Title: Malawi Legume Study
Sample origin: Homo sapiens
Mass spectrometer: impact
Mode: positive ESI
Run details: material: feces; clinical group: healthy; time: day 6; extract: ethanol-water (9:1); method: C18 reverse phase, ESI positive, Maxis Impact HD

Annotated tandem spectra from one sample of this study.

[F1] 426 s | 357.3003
81.0718 | 20
83.0804 | 12
95.0854 | 29 = C7H11+
111.1182 | 13 = C8H15+
121.0988 | 16
125.0991 | 11
125.1318 | 12 = C9H17+
135.1171 | 25 = C10H15+
139.1110 | 12 = C9H15O+
149.1310 | 16
150.1375 | 11
247.2369 | 12
265.2519 | 100 = C18H33O+ (C3H8O3 lost)
266.2517 | 11
283.2621 | 14 = C18H35O2+ (C3H6O2 lost)
339.1911 | 12
339.2863 | 36
355.2748 | 10
Result: Composition C21H41O4+; not identified further. (p = 1.00)

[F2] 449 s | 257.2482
75.0431 | 7 = C3H7O2+
81.0706 | 6 = C6H9+
83.0855 | 5 = C6H11+
85.1000 | 8 = C6H13+
89.0603 | 24
95.0862 | 5 = C7H11+
103.0804 | 6
113.0978 | 4
117.0904 | 4 = C6H13O2+
123.1188 | 4
131.1078 | 6 = C7H15O2+
159.1363 | 4
163.1387 | 4
167.1473 | 4
173.1530 | 6 = C10H21O2+ (C6H12 lost)
190.0331 | 3
191.1603 | 4
257.2466 | 100 = C16H33O2+ precursor
Result: Composition C16H33O2+; not identified further. (p = 0.99).
Candidates for C16H32O2 [M+H]+, with the chance of each: Methyl pentadecanoate, CCCCCCCCCCCCCCC(=O)OC (0.10); Palmitic acid, CCCCCCCCCCCCCCCC(=O)O (0.05); Ethyl myristate, CCCCCCCCCCCCCC(=O)OCC (0.05); 9,13-dimethyltetradecanoic acid, CC(C)CCCC(C)CCCCCCCC(=O)O (0.03); not listed (0.77)

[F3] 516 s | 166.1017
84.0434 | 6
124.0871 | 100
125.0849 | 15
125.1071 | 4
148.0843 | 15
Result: Unknown.

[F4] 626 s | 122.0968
82.0654 | 8 = C5H8N+ (C3H4 lost)
83.0594 | 6
106.0657 | 7 = C7H8N+ (CH4 lost)
122.0972 | 100 = C8H12N+ precursor
Result: Likely formula C8H11N ([M+H]+, ion C8H12N+). (p = 0.98).
Candidates, with the chance of each: N,N-Dimethylaniline, CN(C)c1ccccc1 as [M+H]+ (0.47); dimethyl-bis(prop-2-ynyl)azanium, C#CC[N+](C)(C)CC#C as [M]+ (0.04); not listed (0.49)
